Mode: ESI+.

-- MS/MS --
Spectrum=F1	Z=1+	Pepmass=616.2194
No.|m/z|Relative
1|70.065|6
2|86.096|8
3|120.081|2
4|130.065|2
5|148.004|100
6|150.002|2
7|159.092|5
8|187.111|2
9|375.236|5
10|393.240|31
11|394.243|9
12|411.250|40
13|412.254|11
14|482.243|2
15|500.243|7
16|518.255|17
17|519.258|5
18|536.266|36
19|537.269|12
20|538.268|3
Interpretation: C26H43NNaO10S2+; most likely C26H43NO10S2 as [M+Na]+. No structure assigned. Estimated probability 0.99. RT 181 s.
Annotated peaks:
- m/z 536.266 C26H43NNaO7S+
- m/z 518.255 C26H41NNaO6S+
- m/z 411.250 C24H36NaO4+
- m/z 86.096 C5H12N+
- m/z 70.065 C4H8N+
Candidates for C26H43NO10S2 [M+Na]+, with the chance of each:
- CC(CCC(=O)NCCS(=O)(=O)O)C1CCC2C3C(=O)CC4CC(OS(=O)(=O)O)CCC4(C)C3CC(O)C12C (in silico) 7%
- CC(CCC(=O)NCCS(=O)(=O)O)C1CCC2C3C(OS(=O)(=O)O)CC4CC(=O)CCC4(C)C3CC(O)C12C (in silico) 4%
- something else 89%

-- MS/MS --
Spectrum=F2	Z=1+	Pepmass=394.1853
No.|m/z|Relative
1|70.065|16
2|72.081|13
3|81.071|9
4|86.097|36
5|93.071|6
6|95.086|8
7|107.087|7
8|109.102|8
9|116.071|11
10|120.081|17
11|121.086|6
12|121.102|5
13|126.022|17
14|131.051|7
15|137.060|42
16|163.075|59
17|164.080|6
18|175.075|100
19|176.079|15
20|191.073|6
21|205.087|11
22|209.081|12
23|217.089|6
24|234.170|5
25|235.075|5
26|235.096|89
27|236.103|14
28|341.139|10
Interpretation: Ion formula C20H28NO7+; adduct and structure open. Estimated probability 0.99. RT 181 s.
Annotated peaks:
- m/z 341.139 C20H21O5+
- m/z 236.103 C13H16O4+•
- m/z 235.096 C13H15O4+
- m/z 209.081 C11H13O4+
- m/z 205.087 C12H13O3+
- m/z 175.075 C11H11O2+
- m/z 163.075 C10H11O2+
- m/z 137.060 C8H9O2+
- m/z 121.102 C9H13+
- m/z 107.087 C8H11+
- m/z 95.086 C7H11+
- m/z 93.071 C7H9+
- m/z 81.071 C6H9+

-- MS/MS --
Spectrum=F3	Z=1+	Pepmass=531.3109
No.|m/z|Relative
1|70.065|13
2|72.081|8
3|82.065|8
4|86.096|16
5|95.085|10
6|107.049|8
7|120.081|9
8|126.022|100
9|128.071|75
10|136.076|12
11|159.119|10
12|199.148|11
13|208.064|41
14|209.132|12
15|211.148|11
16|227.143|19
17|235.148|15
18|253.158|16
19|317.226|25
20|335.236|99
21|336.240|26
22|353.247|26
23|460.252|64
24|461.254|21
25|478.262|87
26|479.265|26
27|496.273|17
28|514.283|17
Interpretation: C26H47N2O7S+; most likely C26H43NO7S as [M+NH4]+. No structure assigned. Estimated probability 0.94. RT 182 s.
Annotated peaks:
- m/z 514.283 C26H44NO7S+
- m/z 496.273 C26H42NO6S+
- m/z 478.262 C26H40NO5S+
- m/z 460.252 C26H38NO4S+
- m/z 227.143 C16H19O+
- m/z 211.148 C16H19+
- m/z 208.064 C7H14NO4S+
- m/z 199.148 C15H19+
- m/z 136.076 C8H10NO+
- m/z 128.071 C6H10NO2+
- m/z 126.022 C2H8NO3S+
- m/z 120.081 C8H10N+
- m/z 107.049 C7H7O+
- m/z 95.085 C7H11+
- m/z 86.096 C5H12N+
- m/z 82.065 C5H8N+
- m/z 72.081 C4H10N+
- m/z 70.065 C4H8N+
Candidates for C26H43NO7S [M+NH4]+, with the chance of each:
- 7-oxo-taurodeoxycholate, CC(CCC(=O)NCCS(=O)(=O)O)C1CCC2C3C(=O)CC4CC(O)CCC4(C)C3CC(O)C12C 44%
- something else 56%

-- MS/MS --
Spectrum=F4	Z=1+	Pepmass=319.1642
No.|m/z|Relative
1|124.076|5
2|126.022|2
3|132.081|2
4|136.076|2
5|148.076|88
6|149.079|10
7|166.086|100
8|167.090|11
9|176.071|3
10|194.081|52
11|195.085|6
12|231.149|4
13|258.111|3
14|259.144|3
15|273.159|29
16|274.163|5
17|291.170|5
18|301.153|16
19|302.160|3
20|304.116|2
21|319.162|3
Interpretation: C17H23N2O4+; most likely C17H22N2O4 as [M+H]+. No structure assigned. Estimated probability 0.96. RT 183 s.
Annotated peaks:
- m/z 319.162 C17H23N2O4+ (precursor)
- m/z 301.153 C17H21N2O3+
- m/z 291.170 C16H23N2O3+
- m/z 273.159 C16H21N2O2+
- m/z 231.149 C14H19N2O+
- m/z 194.081 C10H12NO3+
- m/z 166.086 C9H12NO2+
- m/z 148.076 C9H10NO+
- m/z 124.076 C7H10NO+

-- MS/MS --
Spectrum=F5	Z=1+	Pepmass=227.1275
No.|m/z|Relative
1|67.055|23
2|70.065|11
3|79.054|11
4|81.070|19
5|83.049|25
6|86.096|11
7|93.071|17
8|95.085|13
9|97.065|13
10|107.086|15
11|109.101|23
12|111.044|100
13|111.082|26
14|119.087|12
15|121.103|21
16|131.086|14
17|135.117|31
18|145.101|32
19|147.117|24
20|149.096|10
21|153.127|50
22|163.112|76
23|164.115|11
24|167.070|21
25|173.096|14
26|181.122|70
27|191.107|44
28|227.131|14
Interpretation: Formula only (level 4): C12H18O4, [M+H]+. RT 183 s.
Annotated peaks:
- m/z 191.107 C12H15O2+
- m/z 181.122 C11H17O2+
- m/z 173.096 C12H13O+
- m/z 167.070 C9H11O3+
- m/z 163.112 C11H15O+
- m/z 153.127 C10H17O+
- m/z 149.096 C10H13O+
- m/z 147.117 C11H15+
- m/z 145.101 C11H13+
- m/z 135.117 C10H15+
- m/z 131.086 C10H11+
- m/z 111.044 C6H7O2+
- m/z 109.101 C8H13+
- m/z 107.086 C8H11+
- m/z 97.065 C6H9O+
- m/z 95.085 C7H11+
- m/z 93.071 C7H9+
- m/z 83.049 C5H7O+
- m/z 81.070 C6H9+
- m/z 79.054 C6H7+
- m/z 67.055 C5H7+

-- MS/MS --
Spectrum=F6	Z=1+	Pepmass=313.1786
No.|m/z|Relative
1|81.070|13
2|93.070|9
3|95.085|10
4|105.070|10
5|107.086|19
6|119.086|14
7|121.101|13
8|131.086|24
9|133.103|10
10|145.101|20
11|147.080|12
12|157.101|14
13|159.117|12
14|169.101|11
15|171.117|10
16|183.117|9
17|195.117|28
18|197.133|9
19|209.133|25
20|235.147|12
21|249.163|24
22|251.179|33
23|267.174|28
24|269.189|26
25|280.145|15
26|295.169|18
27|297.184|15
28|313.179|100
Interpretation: The ion is best explained as C20H25O3+. RT 184 s.
Annotated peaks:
- m/z 313.179 C20H25O3+ (precursor)
- m/z 295.169 C20H23O2+
- m/z 280.145 C19H20O2+•
- m/z 269.189 C19H25O+
- m/z 267.174 C19H23O+
- m/z 251.179 C19H23+
- m/z 249.163 C19H21+
- m/z 235.147 C18H19+
- m/z 209.133 C16H17+
- m/z 197.133 C15H17+
- m/z 195.117 C15H15+
- m/z 183.117 C14H15+
- m/z 171.117 C13H15+
- m/z 169.101 C13H13+
- m/z 159.117 C12H15+
- m/z 157.101 C12H13+
- m/z 147.080 C10H11O+
- m/z 145.101 C11H13+
- m/z 131.086 C10H11+
- m/z 121.101 C9H13+
- m/z 119.086 C9H11+
- m/z 107.086 C8H11+
- m/z 105.070 C8H9+
- m/z 95.085 C7H11+
- m/z 93.070 C7H9+
- m/z 81.070 C6H9+

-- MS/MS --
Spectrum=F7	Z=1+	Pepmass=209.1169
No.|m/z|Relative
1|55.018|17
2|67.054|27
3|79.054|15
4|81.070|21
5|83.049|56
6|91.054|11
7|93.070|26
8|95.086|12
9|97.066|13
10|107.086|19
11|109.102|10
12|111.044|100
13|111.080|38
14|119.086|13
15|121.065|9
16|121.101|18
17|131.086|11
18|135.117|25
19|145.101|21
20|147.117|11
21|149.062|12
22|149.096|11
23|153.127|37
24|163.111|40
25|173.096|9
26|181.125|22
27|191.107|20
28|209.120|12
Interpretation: Ion formula C12H17O3+; adduct and structure open. Estimated probability 1.00. RT 184 s.
Annotated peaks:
- m/z 191.107 C12H15O2+
- m/z 173.096 C12H13O+
- m/z 163.111 C11H15O+
- m/z 153.127 C10H17O+
- m/z 149.096 C10H13O+
- m/z 147.117 C11H15+
- m/z 145.101 C11H13+
- m/z 135.117 C10H15+
- m/z 131.086 C10H11+
- m/z 121.101 C9H13+
- m/z 121.065 C8H9O+
- m/z 119.086 C9H11+
- m/z 111.080 C7H11O+
- m/z 111.044 C6H7O2+
- m/z 107.086 C8H11+
- m/z 97.066 C6H9O+
- m/z 95.086 C7H11+
- m/z 93.070 C7H9+
- m/z 91.054 C7H7+
- m/z 83.049 C5H7O+
- m/z 81.070 C6H9+
- m/z 79.054 C6H7+
- m/z 67.054 C5H7+
- m/z 55.018 C3H3O+

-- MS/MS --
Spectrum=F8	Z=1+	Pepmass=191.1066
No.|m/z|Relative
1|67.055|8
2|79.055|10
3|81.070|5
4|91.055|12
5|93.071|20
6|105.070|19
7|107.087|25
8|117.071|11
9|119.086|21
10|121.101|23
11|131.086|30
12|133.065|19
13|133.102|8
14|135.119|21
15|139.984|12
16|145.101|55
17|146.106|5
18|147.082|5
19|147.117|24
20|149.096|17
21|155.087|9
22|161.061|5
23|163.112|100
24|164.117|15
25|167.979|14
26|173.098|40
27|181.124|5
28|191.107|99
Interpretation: Ion formula C12H15O2+; adduct and structure open. Estimated probability 1.00. RT 185 s.
Annotated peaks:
- m/z 191.107 C12H15O2+ (precursor)
- m/z 163.112 C11H15O+
- m/z 149.096 C10H13O+
- m/z 147.117 C11H15+
- m/z 145.101 C11H13+
- m/z 133.065 C9H9O+
- m/z 131.086 C10H11+
- m/z 121.101 C9H13+
- m/z 119.086 C9H11+
- m/z 105.070 C8H9+
- m/z 93.071 C7H9+
- m/z 91.055 C7H7+
- m/z 81.070 C6H9+
- m/z 79.055 C6H7+
- m/z 67.055 C5H7+
Candidates, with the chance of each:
- CCC=Cc1oc(O)c2c1CCC=C2 as [M+H]+ 9%
- O=C1CC2CCC(=O)C2CC=CCCO1 as [M+H-H2O]+ 5%
- O=C(O)CCCCCCC1=CC=CC1=O as [M+H-H2O]+ (in silico) 4%
- something else 82%

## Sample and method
Organism or sample type: Mus musculus
Mass spectrometer: Q-Exactive
Preparation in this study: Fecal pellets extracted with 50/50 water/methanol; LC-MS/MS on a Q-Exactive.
Sample: genotype: LDLR knockout; extract: 50/50 water/methanol; dose: 8 weeks; setting: On counter; medium: high-fat diet; time: collection 7; latitude and longitude as deposited: 32.84 N, 117.26 W; material: feces; treatment: room air control; cage: 3
Study: Mouse Fecal Metabolites
MassIVE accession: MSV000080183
